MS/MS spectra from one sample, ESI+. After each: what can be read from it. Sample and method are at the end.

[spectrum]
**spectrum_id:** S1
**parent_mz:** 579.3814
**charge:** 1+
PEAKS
mz:81.0701 ab:608 [C6H9+]; mz:83.0494 ab:926 [C5H7O+]; mz:93.0700 ab:564 [C7H9+]; mz:95.0855 ab:704 [C7H11+]; mz:105.0701 ab:1088 [C8H9+]; mz:107.0857 ab:691 [C8H11+]
mz:119.0856 ab:1761 [C9H11+]; mz:131.0857 ab:571 [C10H11+]; mz:133.0650 ab:9999 [C9H9O+]; mz:133.1013 ab:799 [C10H13+]; mz:137.0963 ab:594 [C9H13O+]; mz:139.1120 ab:723 [C9H15O+]
mz:143.0857 ab:700 [C11H11+]; mz:145.1013 ab:1376 [C11H13+]; mz:147.1169 ab:817 [C11H15+]; mz:157.1016 ab:1317 [C12H13+]; mz:159.1172 ab:943 [C12H15+]; mz:165.0912 ab:3396
mz:171.1171 ab:471 [C13H15+]; mz:183.1175 ab:543 [C14H15+]; mz:185.1328 ab:1078 [C14H17+]; mz:187.1121 ab:1589 [C13H15O+]; mz:197.1327 ab:680 [C15H17+]; mz:203.1067 ab:848
mz:203.1434 ab:4526 [C14H19O+]; mz:209.1327 ab:742 [C16H17+]; mz:213.1275 ab:552 [C15H17O+]; mz:215.1433 ab:505 [C15H19O+]
Result: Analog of Canthaxanthin (Euglenanone) (CC(C=CC=C(C)C=CC1=C(C)C(=O)CCC1(C)C)=CC=CC=C(C)C=CC=C(C)C=CC1=C(C)C(=O)CCC1(C)C); mass difference +13.9793, +O -H2. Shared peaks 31, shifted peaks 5. Formula C40H50O3, [M+H]+. Reads as CH2 oxidized to a carbonyl. The link is tentative. tR 566 s.

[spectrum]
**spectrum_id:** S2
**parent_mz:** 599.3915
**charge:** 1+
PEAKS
mz:81.0701 ab:3601 [C6H9+]; mz:93.0700 ab:2827 [C7H9+]; mz:95.0856 ab:8188 [C7H11+]; mz:105.0700 ab:3828 [C8H9+]; mz:107.0857 ab:5507 [C8H11+]; mz:109.1011 ab:3654 [C8H13+]
mz:119.0855 ab:6796 [C9H11+]; mz:121.1013 ab:6210 [C9H13+]; mz:123.1167 ab:3049 [C9H15+]; mz:133.0649 ab:9999 [C9H9O+]; mz:133.1013 ab:4570 [C10H13+]; mz:135.1167 ab:4116 [C10H15+]
mz:145.1012 ab:5800 [C11H13+]; mz:147.1167 ab:4863 [C11H15+]; mz:157.1014 ab:5473 [C12H13+]; mz:159.1174 ab:3520 [C12H15+]; mz:161.1327 ab:2785 [C12H17+]; mz:169.1036 ab:5551
mz:171.1170 ab:5190 [C13H15+]; mz:173.1330 ab:2964 [C13H17+]; mz:175.1485 ab:3488 [C13H19+]; mz:183.1166 ab:2754 [C14H15+]; mz:185.1330 ab:3147 [C14H17+]; mz:197.1326 ab:4433 [C15H17+]
mz:203.1432 ab:6679 [C14H19O+]; mz:209.1321 ab:3840 [C16H17+]; mz:550.4175 ab:8798; mz:551.4235 ab:3825
Result: The ion is C36H55O7+. tR 567 s.

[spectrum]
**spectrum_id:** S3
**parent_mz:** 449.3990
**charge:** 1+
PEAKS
mz:81.0702 ab:572 [C6H9+]; mz:83.0858 ab:1398 [C6H11+]; mz:85.1014 ab:476 [C6H13+]; mz:95.0857 ab:795 [C7H11+]; mz:97.1014 ab:1215 [C7H13+]; mz:109.1014 ab:868 [C8H13+]
mz:111.0806 ab:468 [C7H11O+]; mz:111.1172 ab:457 [C8H15+]; mz:119.0856 ab:583 [C9H11+]; mz:121.1012 ab:486 [C9H13+]; mz:123.0441 ab:475 [C7H7O2+]; mz:123.1171 ab:606 [C9H15+]
mz:133.1015 ab:396; mz:135.1168 ab:659 [C10H15+]; mz:137.0963 ab:1090 [C9H13O+]; mz:139.0755 ab:2946 [C8H11O2+]; mz:151.1117 ab:818 [C10H15O+]; mz:165.0911 ab:1273 [C10H13O2+]
mz:165.1275 ab:690 [C11H17O+]; mz:175.1483 ab:412 [C13H19+]; mz:179.1435 ab:869 [C12H19O+]; mz:193.1590 ab:546 [C13H21O+]; mz:207.1746 ab:484 [C14H23O+]; mz:347.2950 ab:1178 [C23H39O2+]
mz:385.3838 ab:471 [C28H49+ loss of CH2O2 + H2O]; mz:403.3940 ab:5405 [C28H51O+ loss of CH2O2]; mz:431.3889 ab:9999 [C29H51O2+ loss of H2O]; mz:449.3995 ab:9604 [precursor]
Result: The ion is C29H53O3+. tR 570 s.

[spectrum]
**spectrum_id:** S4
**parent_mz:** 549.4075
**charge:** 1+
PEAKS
mz:81.0701 ab:1490 [C6H9+]; mz:93.0699 ab:1987 [C7H9+]; mz:95.0855 ab:2505 [C7H11+]; mz:105.0701 ab:1651 [C8H9+]; mz:107.0857 ab:2336 [C8H11+]; mz:109.1016 ab:2024 [C8H13+]
mz:119.0857 ab:3503 [C9H11+]; mz:121.1013 ab:2917 [C9H13+]; mz:123.1170 ab:1142 [C9H15+]; mz:133.0650 ab:4880 [C9H9O+]; mz:133.1013 ab:4780 [C10H13+]; mz:135.1173 ab:1692 [C10H15+]
mz:139.1119 ab:1374 [C9H15O+]; mz:145.1014 ab:2357 [C11H13+]; mz:147.1174 ab:1337 [C11H15+]; mz:157.1016 ab:2820 [C12H13+]; mz:159.1173 ab:2296 [C12H15+]; mz:171.1170 ab:1515 [C13H15+]
mz:173.1326 ab:1975 [C13H17+]; mz:185.1328 ab:1426 [C14H17+]; mz:187.1482 ab:1127 [C14H19+]; mz:191.1432 ab:1416 [C13H19O+]; mz:197.1327 ab:1671 [C15H17+]; mz:199.1484 ab:1440 [C15H19+]
mz:203.1425 ab:1827 [C14H19O+]; mz:209.1326 ab:1490 [C16H17+]; mz:211.1493 ab:1112 [C16H19+]; mz:549.4094 ab:9999 [precursor]
Result: C40H53O+; most likely C40H52O as [M+H]+. No structure assigned. Class: Prenol lipids. tR 574 s.

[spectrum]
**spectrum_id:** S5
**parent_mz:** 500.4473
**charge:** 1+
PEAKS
mz:81.0702 ab:7963 [C6H9+]; mz:83.0858 ab:1781 [C6H11+]; mz:93.0700 ab:5170 [C7H9+]; mz:95.0856 ab:9999 [C7H11+]; mz:97.1015 ab:1439 [C7H13+]; mz:105.0700 ab:3081 [C8H9+]
mz:107.0857 ab:7089 [C8H11+]; mz:109.1013 ab:9086 [C8H13+]; mz:119.0857 ab:4951 [C9H11+]; mz:121.1012 ab:7963 [C9H13+]; mz:123.1169 ab:3742 [C9H15+]; mz:133.1014 ab:4824 [C10H13+]
mz:135.1170 ab:6025 [C10H15+]; mz:137.1325 ab:1651 [C10H17+]; mz:145.1007 ab:2379 [C11H13+]; mz:147.1169 ab:4521 [C11H15+]; mz:149.1327 ab:4199 [C11H17+]; mz:159.1170 ab:2812 [C12H15+]
mz:161.1326 ab:4538 [C12H17+]; mz:163.1485 ab:3183 [C12H19+]; mz:173.1328 ab:2839 [C13H17+]; mz:175.1488 ab:2900 [C13H19+]; mz:177.1642 ab:1738 [C13H21+]; mz:187.1480 ab:2191 [C14H19+]
mz:189.1641 ab:2546 [C14H21+]; mz:201.1634 ab:2171 [C15H21+]; mz:203.1798 ab:3252 [C15H23+]; mz:215.1801 ab:1323 [C16H23+]
Result: C33H58NO2+; most likely C33H54O2 as [M+NH4]+. No structure assigned. Class: Prenol lipids. tR 574 s.

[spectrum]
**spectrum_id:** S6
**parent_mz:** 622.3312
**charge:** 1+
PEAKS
mz:103.0245 ab:355; mz:208.7771 ab:391; mz:297.0764 ab:2944 [C18H10F3N+•]; mz:335.2365 ab:763 [C24H31O+]; mz:344.0363 ab:3996 [C18H9F3NOS+]; mz:376.1314 ab:585 [C24H17F3N+]
mz:572.3486 ab:819 [C38H45F3N+ loss of H2OS]; mz:573.3584 ab:9999 [C38H46F3N+•]; mz:604.3228 ab:2379 [C38H45F3NS+ loss of H2O]; mz:622.3346 ab:849 [precursor]
Result: Level 4: C38H46F3NOS | [M+H]+. tR 577 s.

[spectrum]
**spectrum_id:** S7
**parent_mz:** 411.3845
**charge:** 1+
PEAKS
mz:81.0702 ab:6957 [C6H9+]; mz:83.0858 ab:5820 [C6H11+]; mz:85.0649 ab:460 [C5H9O+]; mz:85.1012 ab:1092 [C6H13+]; mz:93.0696 ab:518 [C7H9+]; mz:95.0857 ab:9999 [C7H11+]
mz:97.1014 ab:6591 [C7H13+]; mz:109.1013 ab:7612 [C8H13+]; mz:111.1171 ab:3086 [C8H15+]; mz:121.1011 ab:796 [C9H13+]; mz:123.1170 ab:2624 [C9H15+]; mz:125.1327 ab:1648 [C9H17+]
mz:135.1169 ab:855 [C10H15+]; mz:137.1326 ab:1728 [C10H17+]; mz:147.1172 ab:696 [C11H15+]; mz:151.1485 ab:1210 [C11H19+]; mz:153.1274 ab:474 [C10H17O+]; mz:163.1482 ab:708 [C12H19+]
mz:165.1640 ab:526 [C12H21+]; mz:207.2522 ab:400; mz:217.0403 ab:413; mz:318.7957 ab:417; mz:319.3018 ab:525; mz:347.3683 ab:658 [C25H47+ loss of CH2O2 + H2O]
mz:357.3495 ab:1954; mz:375.3607 ab:3254; mz:393.3719 ab:1101 [C26H49O2+ loss of H2O]; mz:411.3833 ab:620 [precursor]
Result: The ion is C26H51O3+. tR 578 s.

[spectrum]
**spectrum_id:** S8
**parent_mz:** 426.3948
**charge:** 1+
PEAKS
mz:76.0397 ab:9999 [C2H6NO2+]; mz:81.0702 ab:3352 [C6H9+]; mz:83.0858 ab:4006 [C6H11+]; mz:85.1014 ab:861 [C6H13+]; mz:90.9770 ab:358; mz:95.0857 ab:5239 [C7H11+]
mz:97.1014 ab:3115 [C7H13+]; mz:109.1014 ab:4821 [C8H13+]; mz:111.1170 ab:1631 [C8H15+]; mz:123.1169 ab:2113 [C9H15+]; mz:125.1327 ab:693 [C9H17+]; mz:137.1333 ab:849 [C10H17+]
mz:151.1487 ab:492 [C11H19+]; mz:179.1799 ab:316; mz:282.2794 ab:330; mz:333.3520 ab:1545 [C24H45+ loss of C2H7NO3]; mz:351.3636 ab:1575 [C24H47O+ loss of C2H5NO2]; mz:369.3741 ab:715 [C24H49O2+ loss of C2H3NO]
Result: C26H52NO3+; most likely C26H51NO3 as [M+H]+. No structure assigned. tR 580 s.

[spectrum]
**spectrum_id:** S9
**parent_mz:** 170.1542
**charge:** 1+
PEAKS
mz:111.1170 ab:2012 [C8H15+ loss of C2H5NO]; mz:128.1436 ab:9999 [C8H18N+ loss of C2H2O]; mz:170.1542 ab:7695 [precursor]
Result: The ion is C10H20NO+. tR 585 s.

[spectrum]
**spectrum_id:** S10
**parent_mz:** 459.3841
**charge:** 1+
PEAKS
mz:81.0702 ab:454 [C6H9+]; mz:83.0857 ab:550 [C6H11+]; mz:95.0856 ab:603 [C7H11+]; mz:97.1014 ab:529 [C7H13+]; mz:125.0599 ab:1670 [C7H9O2+]; mz:137.0598 ab:960 [C8H9O2+]
mz:153.0549 ab:9999 [C8H9O3+]; mz:163.0757 ab:524 [C10H11O2+]; mz:167.0706 ab:428 [C9H11O3+]; mz:177.0911 ab:869 [C11H13O2+]; mz:179.0704 ab:394; mz:193.0853 ab:513 [C11H13O3+]
mz:441.3710 ab:355; mz:459.3790 ab:1697 [precursor]
Result: The ion is C30H51O3+. tR 587 s.
Chance of each structure for C30H50O3 [M+H]+: 0.13 CCCCCCCCC=CCCCCCCCCCCCCCC1=CC(=O)C=C(OC)C1=O (in silico) | 0.87 not listed

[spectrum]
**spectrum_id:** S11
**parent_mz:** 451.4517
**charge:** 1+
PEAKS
mz:79.0545 ab:482 [C6H7+]; mz:81.0702 ab:7348 [C6H9+]; mz:83.0858 ab:6869 [C6H11+]; mz:85.1014 ab:643 [C6H13+]; mz:93.0700 ab:658 [C7H9+]; mz:95.0856 ab:9999 [C7H11+]
mz:97.1013 ab:6137 [C7H13+]; mz:99.0806 ab:9052 [C6H11O+]; mz:107.0856 ab:592 [C8H11+]; mz:109.1013 ab:5976 [C8H13+]; mz:111.1170 ab:2556 [C8H15+]; mz:121.1013 ab:1211 [C9H13+]
mz:123.1169 ab:3012 [C9H15+]; mz:125.1327 ab:838 [C9H17+]; mz:127.1118 ab:1389 [C8H15O+]; mz:135.1169 ab:914 [C10H15+]; mz:137.1326 ab:2140 [C10H17+]; mz:149.1327 ab:538 [C11H17+]
mz:151.1483 ab:1626 [C11H19+]; mz:163.1484 ab:333; mz:165.1640 ab:856 [C12H21+]; mz:177.1638 ab:322; mz:179.1796 ab:393; mz:193.1953 ab:330
mz:415.4308 ab:1398 [C30H55+ loss of 2 H2O]; mz:433.4420 ab:2469 [C30H57O+ loss of H2O]; mz:451.4512 ab:3156 [precursor]
Result: The ion is C30H59O2+. tR 589 s.

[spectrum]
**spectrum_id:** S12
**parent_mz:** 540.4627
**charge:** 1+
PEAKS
mz:79.0545 ab:435 [C6H7+]; mz:81.0702 ab:1787 [C6H9+]; mz:83.0858 ab:757 [C6H11+]; mz:95.0856 ab:2345 [C7H11+]; mz:97.1014 ab:952 [C7H13+]; mz:105.0699 ab:474 [C8H9+]
mz:107.0494 ab:862 [C7H7O+]; mz:107.0858 ab:630 [C8H11+]; mz:109.0286 ab:671 [C6H5O2+]; mz:109.1012 ab:1606 [C8H13+]; mz:111.0443 ab:1034 [C6H7O2+]; mz:119.0859 ab:1164 [C9H11+]
mz:121.1014 ab:1238 [C9H13+]; mz:123.1172 ab:762 [C9H15+]; mz:133.1011 ab:878 [C10H13+]; mz:135.1165 ab:830 [C10H15+]; mz:147.1171 ab:816 [C11H15+]; mz:149.1320 ab:536 [C11H17+]
mz:161.1326 ab:729 [C12H17+]; mz:163.1484 ab:454 [C12H19+]; mz:165.0914 ab:477 [C10H13O2+]; mz:360.3234 ab:646; mz:419.3902 ab:654 [C28H51O2+]; mz:429.3726 ab:747 [C29H49O2+]
mz:447.3841 ab:9999 [C29H51O3+ loss of C3H11NO2]; mz:449.3629 ab:3112; mz:455.3870 ab:488; mz:473.3996 ab:4260 [C31H53O3+ loss of CH9NO2]
Result: C32H62NO5+; most likely C32H58O5 as [M+NH4]+. No structure assigned. tR 590 s.

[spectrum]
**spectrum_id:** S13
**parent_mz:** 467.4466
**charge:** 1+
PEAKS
mz:79.0545 ab:1276 [C6H7+]; mz:81.0702 ab:5751 [C6H9+]; mz:83.0494 ab:1214 [C5H7O+]; mz:83.0858 ab:4023 [C6H11+]; mz:93.0700 ab:2104 [C7H9+]; mz:95.0857 ab:6982 [C7H11+]
mz:97.0650 ab:1673 [C6H9O+]; mz:97.1013 ab:3913 [C7H13+]; mz:99.0805 ab:1048 [C6H11O+]; mz:107.0856 ab:2251 [C8H11+]; mz:109.1013 ab:5195 [C8H13+]; mz:111.1169 ab:1728 [C8H15+]
mz:121.1013 ab:3840 [C9H13+]; mz:123.1169 ab:2163 [C9H15+]; mz:127.1119 ab:4531 [C8H15O+]; mz:135.1169 ab:3132 [C10H15+]; mz:137.1326 ab:1127 [C10H17+]; mz:141.1275 ab:3628 [C9H17O+]
mz:149.1327 ab:2051 [C11H17+]; mz:163.1483 ab:1199 [C12H19+]; mz:169.1224 ab:1413 [C10H17O2+]; mz:177.1641 ab:1117 [C13H21+]; mz:191.1798 ab:1066 [C14H23+]; mz:317.3205 ab:1420
mz:335.3313 ab:2422 [C23H43O+]; mz:413.4148 ab:4148 [C30H53+ loss of 3 H2O]; mz:431.4254 ab:9999 [C30H55O+ loss of 2 H2O]; mz:449.4359 ab:8271 [C30H57O2+ loss of H2O]
Result: C30H59O3+; most likely C30H58O3 as [M+H]+. No structure assigned. Class: Fatty Acyls. tR 593 s.

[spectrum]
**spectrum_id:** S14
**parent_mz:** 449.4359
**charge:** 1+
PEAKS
mz:79.0545 ab:2157 [C6H7+]; mz:81.0702 ab:9008 [C6H9+]; mz:83.0494 ab:2204 [C5H7O+]; mz:83.0858 ab:5873 [C6H11+]; mz:85.1014 ab:1666 [C6H13+]; mz:93.0700 ab:3625 [C7H9+]
mz:95.0857 ab:9999 [C7H11+]; mz:97.0649 ab:2197 [C6H9O+]; mz:97.1014 ab:5268 [C7H13+]; mz:99.0806 ab:1931 [C6H11O+]; mz:107.0857 ab:3332 [C8H11+]; mz:109.1014 ab:7797 [C8H13+]
mz:111.1171 ab:2372 [C8H15+]; mz:121.1013 ab:6142 [C9H13+]; mz:123.1170 ab:3003 [C9H15+]; mz:127.1119 ab:5839 [C8H15O+]; mz:135.1170 ab:4677 [C10H15+]; mz:137.1327 ab:1800 [C10H17+]
mz:141.1276 ab:7304 [C9H17O+]; mz:149.1328 ab:2856 [C11H17+]; mz:153.1275 ab:1473 [C10H17O+]; mz:163.1484 ab:1798 [C12H19+]; mz:169.1224 ab:2068 [C10H17O2+]; mz:317.3205 ab:2534 [C23H41+]
mz:335.3311 ab:3381 [C23H43O+]; mz:413.4148 ab:6596 [C30H53+ loss of 2 H2O]; mz:431.4258 ab:8100 [C30H55O+ loss of H2O]; mz:449.4369 ab:4118 [precursor]
Result: The ion is C30H57O2+. May be an in-source fragment of S13. tR 593 s.

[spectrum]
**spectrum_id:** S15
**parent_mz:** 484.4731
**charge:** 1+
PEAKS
mz:79.0546 ab:572 [C6H7+]; mz:81.0702 ab:2629 [C6H9+]; mz:83.0494 ab:594 [C5H7O+]; mz:83.0858 ab:1997 [C6H11+]; mz:93.0701 ab:792 [C7H9+]; mz:95.0857 ab:3525 [C7H11+]
mz:97.0649 ab:629 [C6H9O+]; mz:97.1013 ab:2251 [C7H13+]; mz:107.0857 ab:1144 [C8H11+]; mz:109.1014 ab:2881 [C8H13+]; mz:111.1170 ab:1033 [C8H15+]; mz:121.1013 ab:2112 [C9H13+]
mz:123.1170 ab:1246 [C9H15+]; mz:127.1119 ab:2265 [C8H15O+]; mz:133.1013 ab:526 [C10H13+]; mz:135.1169 ab:1680 [C10H15+]; mz:137.1327 ab:781 [C10H17+]; mz:141.1275 ab:1794 [C9H17O+]
mz:149.1327 ab:1072 [C11H17+]; mz:163.1483 ab:740 [C12H19+]; mz:169.1226 ab:710 [C10H17O2+]; mz:177.1639 ab:540 [C13H21+]; mz:191.1797 ab:625 [C14H23+]; mz:317.3213 ab:790
mz:335.3314 ab:1590; mz:413.4148 ab:3022 [C30H53+ loss of H9NO3]; mz:431.4255 ab:7236 [C30H55O+ loss of 2 H2O + NH3]; mz:449.4359 ab:9999 [C30H57O2+ loss of H2O + NH3]
Result: C30H62NO3+; most likely C30H58O3 as [M+NH4]+. No structure assigned. Class: Fatty Acyls. tR 593 s.

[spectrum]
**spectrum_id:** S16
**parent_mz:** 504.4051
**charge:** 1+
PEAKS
mz:81.0701 ab:1866 [C6H9+]; mz:83.0859 ab:314; mz:91.9040 ab:640; mz:93.0701 ab:1401 [C7H9+]; mz:95.0859 ab:511 [C7H11+]; mz:109.1015 ab:398
mz:121.1014 ab:403 [C9H13+]; mz:123.1167 ab:436 [C9H15+]; mz:135.0807 ab:3547 [C9H11O+]; mz:135.1163 ab:394; mz:137.0599 ab:372; mz:139.0755 ab:513 [C8H11O2+]
mz:151.0754 ab:3012 [C9H11O2+]; mz:153.0913 ab:6347 [C9H13O2+]; mz:175.0754 ab:1651 [C11H11O2+]; mz:185.1338 ab:399; mz:189.0916 ab:558 [C12H13O2+]; mz:189.1289 ab:308
mz:213.1280 ab:1312 [C15H17O+]; mz:219.2105 ab:329; mz:231.1384 ab:9999 [C15H19O2+]; mz:237.2220 ab:850 [C16H29O+]; mz:258.9489 ab:306; mz:389.3053 ab:525 [C25H41O3+]
mz:409.2566 ab:366; mz:433.7546 ab:321
Result: The ion is C31H54NO4+. tR 594 s.

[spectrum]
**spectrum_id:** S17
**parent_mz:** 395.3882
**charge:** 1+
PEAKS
mz:79.0546 ab:1008 [C6H7+]; mz:81.0701 ab:9945 [C6H9+]; mz:83.0858 ab:6528 [C6H11+]; mz:85.0651 ab:615 [C5H9O+]; mz:85.1014 ab:1606 [C6H13+]; mz:90.9768 ab:1100
mz:93.0700 ab:1854 [C7H9+]; mz:95.0857 ab:9999 [C7H11+]; mz:97.1013 ab:6313 [C7H13+]; mz:107.0856 ab:2179 [C8H11+]; mz:109.1013 ab:7250 [C8H13+]; mz:111.1170 ab:3078 [C8H15+]
mz:121.1013 ab:2118 [C9H13+]; mz:123.1169 ab:3911 [C9H15+]; mz:125.0965 ab:420 [C8H13O+]; mz:125.1327 ab:889 [C9H17+]; mz:135.1169 ab:4165 [C10H15+]; mz:137.1326 ab:1776 [C10H17+]
mz:139.1122 ab:620 [C9H15O+]; mz:149.1326 ab:3518 [C11H17+]; mz:151.1482 ab:933 [C11H19+]; mz:163.1484 ab:1012 [C12H19+]; mz:177.1636 ab:541 [C13H21+]; mz:179.1794 ab:549 [C13H23+]
mz:354.3728 ab:2141; mz:359.3690 ab:2453 [C26H47+ loss of 2 H2O]; mz:377.3792 ab:1173 [C26H49O+ loss of H2O]; mz:395.3880 ab:1216 [precursor]
Result: The ion is C26H51O2+. tR 598 s.

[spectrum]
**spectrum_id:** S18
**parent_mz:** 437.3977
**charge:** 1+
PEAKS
mz:79.0546 ab:707 [C6H7+]; mz:81.0701 ab:9359 [C6H9+]; mz:83.0494 ab:451 [C5H7O+]; mz:83.0857 ab:2629 [C6H11+]; mz:85.0650 ab:817 [C5H9O+]; mz:93.0700 ab:733 [C7H9+]
mz:95.0856 ab:9999 [C7H11+]; mz:97.0650 ab:1158 [C6H9O+]; mz:97.1013 ab:3015 [C7H13+]; mz:107.0858 ab:529 [C8H11+]; mz:109.1013 ab:7831 [C8H13+]; mz:111.1168 ab:1144 [C8H15+]
mz:113.0962 ab:898 [C7H13O+]; mz:121.1012 ab:1457 [C9H13+]; mz:123.1170 ab:3340 [C9H15+]; mz:127.0753 ab:1308 [C7H11O2+]; mz:133.1012 ab:392; mz:135.1173 ab:1189 [C10H15+]
mz:137.1327 ab:1604 [C10H17+]; mz:149.1326 ab:953 [C11H17+]; mz:151.1483 ab:797 [C11H19+]; mz:163.1489 ab:363; mz:335.3313 ab:737 [C23H43O+]; mz:373.3826 ab:684 [C27H49+ loss of CH2O2 + H2O]
mz:391.3924 ab:540 [C27H51O+ loss of CH2O2]; mz:401.3765 ab:1383; mz:419.3354 ab:529; mz:419.3885 ab:5927 [C28H51O2+ loss of H2O]
Result: The ion is C28H53O3+. tR 599 s.

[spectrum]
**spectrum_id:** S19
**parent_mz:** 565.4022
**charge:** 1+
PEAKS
mz:81.0703 ab:503 [C6H9+]; mz:93.0700 ab:577 [C7H9+]; mz:95.0857 ab:809 [C7H11+]; mz:97.0651 ab:328 [C6H9O+]; mz:105.0700 ab:635 [C8H9+]; mz:107.0858 ab:385 [C8H11+]
mz:119.0856 ab:1322 [C9H11+]; mz:121.1010 ab:502 [C9H13+]; mz:123.0805 ab:318 [C8H11O+]; mz:131.0856 ab:363 [C10H11+]; mz:133.0649 ab:9999 [C9H9O+]; mz:133.1014 ab:459 [C10H13+]
mz:139.1115 ab:690 [C9H15O+ (*C1=C(C)C(=O)CCC1(C)C)]; mz:143.0859 ab:433 [C11H11+]; mz:145.1014 ab:789 [C11H13+]; mz:147.1172 ab:544 [C11H15+]; mz:157.1013 ab:803 [C12H13+]; mz:159.1170 ab:597 [C12H15+]
mz:169.1018 ab:350 [C13H13+]; mz:171.1175 ab:337 [C13H15+]; mz:185.1325 ab:804 [C14H17+]; mz:187.1488 ab:345 [C14H19+]; mz:191.1439 ab:400 [C13H19O+]; mz:197.1333 ab:440 [C15H17+]
mz:203.1433 ab:5468 [C14H19O+ (*C=C(C)C=CC1=C(C)C(=O)CCC1(C)C)]; mz:215.1438 ab:803 [C15H19O+]; mz:282.2803 ab:616; mz:310.3112 ab:568
Result: Putatively Canthaxanthin (Euglenanone) (C40H52O2, [M+H]+): C1(C)(C)CCC(=O)C(C)=C1C=CC(C)=CC=CC(C)=CC=CC=C(C)C=CC=C(C)C=CC1=C(C)C(=O)CCC1(C)C. tR 606 s.

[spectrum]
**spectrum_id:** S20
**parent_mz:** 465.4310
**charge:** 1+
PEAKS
mz:79.0544 ab:1191 [C6H7+]; mz:81.0701 ab:6113 [C6H9+]; mz:83.0494 ab:743 [C5H7O+]; mz:83.0857 ab:2912 [C6H11+]; mz:85.0649 ab:734 [C5H9O+]; mz:93.0699 ab:1766 [C7H9+]
mz:95.0856 ab:9999 [C7H11+]; mz:97.1012 ab:2373 [C7H13+]; mz:105.0702 ab:510 [C8H9+]; mz:107.0858 ab:1311 [C8H11+]; mz:109.1013 ab:5864 [C8H13+]; mz:111.1171 ab:1240 [C8H15+]
mz:119.0856 ab:579 [C9H11+]; mz:121.1013 ab:3042 [C9H13+]; mz:123.1170 ab:2423 [C9H15+]; mz:135.1168 ab:1959 [C10H15+]; mz:137.1325 ab:879 [C10H17+]; mz:149.1327 ab:1039 [C11H17+]
mz:159.1185 ab:430; mz:163.1480 ab:799 [C12H19+]; mz:177.1639 ab:488 [C13H21+]; mz:347.3305 ab:363; mz:405.4100 ab:374; mz:411.3986 ab:1600 [C30H51+ loss of 3 H2O]
mz:419.3887 ab:793 [C28H51O2+ loss of C2H6O]; mz:424.4496 ab:758; mz:429.4099 ab:2685 [C30H53O+ loss of 2 H2O]; mz:447.4202 ab:5649 [C30H55O2+ loss of H2O]
Result: The ion is C30H57O3+. Class: Fatty Acyls. tR 609 s.

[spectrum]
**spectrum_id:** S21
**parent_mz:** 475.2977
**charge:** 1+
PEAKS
mz:91.9057 ab:316; mz:95.0855 ab:320; mz:251.0468 ab:7441 [C12H12O4P+]; mz:307.1098 ab:7289 [C16H20O4P+]; mz:363.1726 ab:9999 [C20H28O4P+]; mz:419.2352 ab:1968 [C24H36O4P+ loss of C4H8]
Result: C28H44O4P+; most likely C28H43O4P as [M+H]+. No structure assigned. Class: Organic phosphoric acids and derivatives. tR 609 s.
Chance of each structure for C28H43O4P [M+H]+: 0.39 bis(2,4-ditert-butylphenyl) hydrogen phosphate, CC(C)(C)c1ccc(OP(=O)(O)Oc2ccc(C(C)(C)C)cc2C(C)(C)C)c(C(C)(C)C)c1 | 0.61 not listed

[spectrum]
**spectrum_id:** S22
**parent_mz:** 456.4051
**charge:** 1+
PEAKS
mz:81.0702 ab:604 [C6H9+]; mz:83.0858 ab:6606 [C6H11+]; mz:85.1014 ab:3029 [C6H13+]; mz:95.0856 ab:396; mz:97.1013 ab:9999 [C7H13+]; mz:99.1171 ab:329
mz:111.1169 ab:5576 [C8H15+]; mz:125.1326 ab:2600 [C9H17+]; mz:139.1481 ab:637 [C10H19+]
Result: The ion is C27H54NO4+. tR 614 s.

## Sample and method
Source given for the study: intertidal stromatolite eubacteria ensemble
Instrument: Q Exactive
Preparation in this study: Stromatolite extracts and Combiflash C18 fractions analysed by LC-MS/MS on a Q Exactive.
Setting: intertidal pool
Data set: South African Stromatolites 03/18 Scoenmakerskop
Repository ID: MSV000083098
